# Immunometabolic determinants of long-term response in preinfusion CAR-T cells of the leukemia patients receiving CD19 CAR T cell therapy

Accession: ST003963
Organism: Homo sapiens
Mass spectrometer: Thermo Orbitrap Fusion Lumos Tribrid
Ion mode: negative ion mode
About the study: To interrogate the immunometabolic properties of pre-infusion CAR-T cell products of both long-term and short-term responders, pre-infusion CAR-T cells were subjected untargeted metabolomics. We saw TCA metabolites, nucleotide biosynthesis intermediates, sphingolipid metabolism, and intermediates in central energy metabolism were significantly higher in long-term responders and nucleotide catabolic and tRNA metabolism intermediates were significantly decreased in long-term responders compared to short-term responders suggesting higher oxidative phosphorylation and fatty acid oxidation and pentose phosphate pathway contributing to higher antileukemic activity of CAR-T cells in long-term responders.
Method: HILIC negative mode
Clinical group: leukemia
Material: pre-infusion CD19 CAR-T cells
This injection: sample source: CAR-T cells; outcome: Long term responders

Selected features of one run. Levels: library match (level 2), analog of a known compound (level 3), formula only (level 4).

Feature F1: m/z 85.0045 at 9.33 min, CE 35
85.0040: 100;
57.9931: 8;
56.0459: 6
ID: Ion C2HN2O2-, likely [M-H]- of C2H2N2O2; structure open.
Fragment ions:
  57.9931 CNO2- (HCN lost)
  85.0040 C2HN2O2- (precursor)

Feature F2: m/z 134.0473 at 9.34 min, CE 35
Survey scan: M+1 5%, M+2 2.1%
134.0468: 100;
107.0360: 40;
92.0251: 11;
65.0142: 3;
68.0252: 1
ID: Adenine, C5H5N5, [M-H]-, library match (level 2). SMILES Nc1ncnc2[nH]cnc12.
Fragment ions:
  65.0142 C3HN2- (C2H3N3 lost)
  92.0251 C4H2N3- (CH2N2 lost)
  107.0360 C4H3N4- (HCN lost)
  134.0468 C5H4N5- (precursor)

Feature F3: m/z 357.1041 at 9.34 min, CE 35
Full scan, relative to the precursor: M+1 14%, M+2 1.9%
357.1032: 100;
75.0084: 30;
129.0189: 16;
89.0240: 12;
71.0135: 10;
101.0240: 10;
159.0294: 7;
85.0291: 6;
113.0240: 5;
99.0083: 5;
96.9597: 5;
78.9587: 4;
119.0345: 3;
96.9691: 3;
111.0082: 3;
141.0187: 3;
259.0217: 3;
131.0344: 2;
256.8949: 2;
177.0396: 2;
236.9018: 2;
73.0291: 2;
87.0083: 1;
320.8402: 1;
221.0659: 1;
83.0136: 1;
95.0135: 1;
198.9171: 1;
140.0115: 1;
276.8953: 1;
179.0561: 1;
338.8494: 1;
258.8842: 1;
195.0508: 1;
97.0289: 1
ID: C12H22O12, seen as [M-H]-. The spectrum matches Lactobionic acid, O=C(O)C(O)C(O)C(OC1OC(CO)C(O)C(O)C1O)C(O)CO (MSI level 2). A positional isomer or stereoisomer could give the same spectrum.
Fragment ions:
  71.0135 C3H3O2-
  73.0291 C3H5O2-
  75.0084 C2H3O3-
  83.0136 C4H3O2-
  85.0291 C4H5O2-
  87.0083 C3H3O3-
  89.0240 C3H5O3-
  95.0135 C5H3O2-
  97.0289 C5H5O2-
  99.0083 C4H3O3-
  101.0240 C4H5O3-
  111.0082 C5H3O3-
  113.0240 C5H5O3-
  119.0345 C4H7O4-
  129.0189 C5H5O4-
  131.0344 C5H7O4-
  141.0187 C6H5O4-
  159.0294 C6H7O5-
  177.0396 C6H9O6-
  179.0561 C6H11O6-
  195.0508 C6H11O7-
  221.0659 C8H13O7-
  357.1032 C12H21O12- (precursor)

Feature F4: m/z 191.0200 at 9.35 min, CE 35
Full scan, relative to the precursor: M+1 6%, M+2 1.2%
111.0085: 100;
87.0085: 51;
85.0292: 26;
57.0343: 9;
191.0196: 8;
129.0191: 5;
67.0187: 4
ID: Putatively Citric acid (C6H8O7, [M-H]-): O=C(O)CC(O)(CC(=O)O)C(=O)O.
Fragment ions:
  57.0343 C3H5O-
  67.0187 C4H3O-
  85.0292 C4H5O2-
  87.0085 C3H3O3-
  111.0085 C5H3O3- (CH4O4 lost)
  129.0191 C5H5O4- (CH2O3 lost)
  191.0196 C6H7O7- (precursor)

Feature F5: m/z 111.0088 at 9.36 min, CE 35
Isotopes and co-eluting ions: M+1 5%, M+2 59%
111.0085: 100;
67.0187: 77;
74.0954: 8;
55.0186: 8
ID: Composition C5H3O3-; not identified further. Possibly formed in the source.
Fragment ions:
  55.0186 C3H3O- (C2O2 lost)
  67.0187 C4H3O- (CO2 lost)
  111.0085 C5H3O3- (precursor)

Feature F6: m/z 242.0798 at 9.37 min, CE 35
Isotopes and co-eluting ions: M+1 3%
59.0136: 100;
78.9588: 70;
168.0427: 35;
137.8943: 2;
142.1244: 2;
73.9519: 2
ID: Composition C7H17NO6P-; not identified further.
Fragment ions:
  59.0136 C2H3O2-
  78.9588 O3P-
  168.0427 C4H11NO4P- (C3H6O2 lost)

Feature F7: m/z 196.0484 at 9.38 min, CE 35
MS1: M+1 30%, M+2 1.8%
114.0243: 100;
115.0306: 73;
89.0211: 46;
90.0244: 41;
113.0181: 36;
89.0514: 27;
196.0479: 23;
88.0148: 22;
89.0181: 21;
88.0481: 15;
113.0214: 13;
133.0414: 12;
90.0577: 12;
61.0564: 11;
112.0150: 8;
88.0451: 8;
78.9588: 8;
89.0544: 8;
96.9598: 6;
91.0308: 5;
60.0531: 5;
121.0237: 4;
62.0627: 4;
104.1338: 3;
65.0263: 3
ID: Not annotated.

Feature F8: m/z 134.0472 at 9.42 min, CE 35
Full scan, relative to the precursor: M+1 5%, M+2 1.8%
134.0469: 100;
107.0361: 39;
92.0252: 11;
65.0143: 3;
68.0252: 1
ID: Level 2: Adenine | C5H5N5 | [M-H]- | c1nc2c(N)ncnc2[nH]1.
Fragment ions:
  65.0143 C3HN2- (C2H3N3 lost)
  92.0252 C4H2N3- (CH2N2 lost)
  107.0361 C4H3N4- (HCN lost)
  134.0469 C5H4N5- (precursor)

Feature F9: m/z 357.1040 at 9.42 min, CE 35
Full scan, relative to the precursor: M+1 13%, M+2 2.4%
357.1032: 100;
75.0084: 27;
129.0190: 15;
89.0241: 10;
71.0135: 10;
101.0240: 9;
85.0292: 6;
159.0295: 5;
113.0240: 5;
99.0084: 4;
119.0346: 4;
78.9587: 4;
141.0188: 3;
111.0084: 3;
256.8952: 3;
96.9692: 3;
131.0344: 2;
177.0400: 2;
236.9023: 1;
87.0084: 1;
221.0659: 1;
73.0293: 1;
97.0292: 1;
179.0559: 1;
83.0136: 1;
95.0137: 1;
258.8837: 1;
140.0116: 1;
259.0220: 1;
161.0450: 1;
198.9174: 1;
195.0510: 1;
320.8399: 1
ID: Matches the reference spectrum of Lactobionic acid. Formula C12H22O12, ion [M-H]-, structure O=C(O)C(O)C(O)C(OC1OC(CO)C(O)C(O)C1O)C(O)CO. Regioisomers cannot be ruled out by MS2.
Fragment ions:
  71.0135 C3H3O2-
  73.0293 C3H5O2-
  75.0084 C2H3O3-
  83.0136 C4H3O2-
  85.0292 C4H5O2-
  87.0084 C3H3O3-
  89.0241 C3H5O3-
  95.0137 C5H3O2-
  97.0292 C5H5O2-
  99.0084 C4H3O3-
  101.0240 C4H5O3-
  111.0084 C5H3O3-
  113.0240 C5H5O3-
  119.0346 C4H7O4-
  129.0190 C5H5O4-
  131.0344 C5H7O4-
  141.0188 C6H5O4-
  159.0295 C6H7O5-
  161.0450 C6H9O5-
  177.0400 C6H9O6-
  179.0559 C6H11O6-
  195.0510 C6H11O7-
  221.0659 C8H13O7-
  357.1032 C12H21O12- (precursor)

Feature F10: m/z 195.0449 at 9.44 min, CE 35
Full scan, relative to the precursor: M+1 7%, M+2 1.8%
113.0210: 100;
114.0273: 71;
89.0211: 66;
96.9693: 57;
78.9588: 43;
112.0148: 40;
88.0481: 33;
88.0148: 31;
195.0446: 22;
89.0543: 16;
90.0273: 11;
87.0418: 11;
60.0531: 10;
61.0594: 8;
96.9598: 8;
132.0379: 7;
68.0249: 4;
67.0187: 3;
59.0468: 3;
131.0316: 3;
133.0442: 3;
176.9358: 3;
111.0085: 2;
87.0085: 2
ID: Unknown.

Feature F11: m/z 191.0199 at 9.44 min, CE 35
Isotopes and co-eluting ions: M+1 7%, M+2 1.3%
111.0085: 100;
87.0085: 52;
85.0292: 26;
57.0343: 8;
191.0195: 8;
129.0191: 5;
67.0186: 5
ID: [M-H]- of Citric acid (C6H8O7); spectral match. O=C(O)CC(O)(CC(=O)O)C(=O)O.
Fragment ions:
  57.0343 C3H5O-
  67.0186 C4H3O-
  85.0292 C4H5O2-
  87.0085 C3H3O3-
  111.0085 C5H3O3- (CH4O4 lost)
  129.0191 C5H5O4- (CH2O3 lost)
  191.0195 C6H7O7- (precursor)

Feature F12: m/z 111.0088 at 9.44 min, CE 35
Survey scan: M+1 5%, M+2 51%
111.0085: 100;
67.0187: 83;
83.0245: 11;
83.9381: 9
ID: Composition C5H3O3-; not identified further. Possibly formed in the source.
Fragment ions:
  67.0187 C4H3O- (CO2 lost)
  111.0085 C5H3O3- (precursor)

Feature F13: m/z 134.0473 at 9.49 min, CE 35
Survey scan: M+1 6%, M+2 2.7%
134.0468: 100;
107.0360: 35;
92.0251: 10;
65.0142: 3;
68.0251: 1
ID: C5H5N5, seen as [M-H]-. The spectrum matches Adenine, Nc1ncnc2[nH]cnc12 (MSI level 2).
Fragment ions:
  65.0142 C3HN2- (C2H3N3 lost)
  92.0251 C4H2N3- (CH2N2 lost)
  107.0360 C4H3N4- (HCN lost)
  134.0468 C5H4N5- (precursor)

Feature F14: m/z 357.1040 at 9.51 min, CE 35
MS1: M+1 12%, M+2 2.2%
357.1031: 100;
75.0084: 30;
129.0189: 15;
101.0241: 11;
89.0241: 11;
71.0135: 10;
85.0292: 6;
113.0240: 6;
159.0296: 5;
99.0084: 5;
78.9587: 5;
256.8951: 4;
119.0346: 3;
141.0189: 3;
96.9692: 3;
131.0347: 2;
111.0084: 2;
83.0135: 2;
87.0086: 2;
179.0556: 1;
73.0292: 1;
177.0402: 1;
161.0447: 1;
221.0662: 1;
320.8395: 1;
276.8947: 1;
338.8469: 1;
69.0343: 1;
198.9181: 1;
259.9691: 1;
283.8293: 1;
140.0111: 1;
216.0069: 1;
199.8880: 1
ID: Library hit: Lactobionic acid; C12H22O12; [M-H]-; C(O)C(O)C(OC1OC(CO)C(O)C(O)C1O)C(O)C(O)C(=O)O. Regioisomers cannot be ruled out by MS2.
Fragment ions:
  71.0135 C3H3O2-
  73.0292 C3H5O2-
  75.0084 C2H3O3-
  83.0135 C4H3O2-
  85.0292 C4H5O2-
  87.0086 C3H3O3-
  89.0241 C3H5O3-
  99.0084 C4H3O3-
  101.0241 C4H5O3-
  111.0084 C5H3O3-
  113.0240 C5H5O3-
  119.0346 C4H7O4-
  129.0189 C5H5O4-
  131.0347 C5H7O4-
  141.0189 C6H5O4-
  159.0296 C6H7O5-
  161.0447 C6H9O5-
  177.0402 C6H9O6-
  179.0556 C6H11O6-
  221.0662 C8H13O7-
  357.1031 C12H21O12- (precursor)

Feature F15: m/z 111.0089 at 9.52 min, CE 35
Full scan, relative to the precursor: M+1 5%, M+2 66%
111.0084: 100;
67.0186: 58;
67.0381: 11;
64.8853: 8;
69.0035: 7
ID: Composition C5H3O3-; not identified further. Possibly formed in the source.
Fragment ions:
  67.0186 C4H3O- (CO2 lost)
  111.0084 C5H3O3- (precursor)

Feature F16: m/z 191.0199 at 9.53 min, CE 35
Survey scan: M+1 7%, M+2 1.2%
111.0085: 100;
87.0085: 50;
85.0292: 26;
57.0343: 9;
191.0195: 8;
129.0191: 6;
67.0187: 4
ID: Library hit: Citric acid; C6H8O7; [M-H]-; O=C(O)CC(O)(CC(=O)O)C(=O)O.
Fragment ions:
  57.0343 C3H5O-
  67.0187 C4H3O-
  85.0292 C4H5O2-
  87.0085 C3H3O3-
  111.0085 C5H3O3- (CH4O4 lost)
  129.0191 C5H5O4- (CH2O3 lost)
  191.0195 C6H7O7- (precursor)

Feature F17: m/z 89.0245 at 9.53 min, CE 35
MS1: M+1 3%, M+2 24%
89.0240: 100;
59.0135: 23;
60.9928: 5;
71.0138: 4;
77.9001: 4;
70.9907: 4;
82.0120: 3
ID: Composition C3H5O3-; not identified further.
Fragment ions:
  59.0135 C2H3O2- (CH2O lost)
  60.9928 CHO3- (C2H4 lost)
  71.0138 C3H3O2- (H2O lost)
  89.0240 C3H5O3- (precursor)

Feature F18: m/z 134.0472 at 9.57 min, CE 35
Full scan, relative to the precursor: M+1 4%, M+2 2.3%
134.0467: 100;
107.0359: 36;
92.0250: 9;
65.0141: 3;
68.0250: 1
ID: Level 2: Adenine | C5H5N5 | [M-H]- | Nc1ncnc2[nH]cnc12.
Fragment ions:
  65.0141 C3HN2- (C2H3N3 lost)
  92.0250 C4H2N3- (CH2N2 lost)
  107.0359 C4H3N4- (HCN lost)
  134.0467 C5H4N5- (precursor)
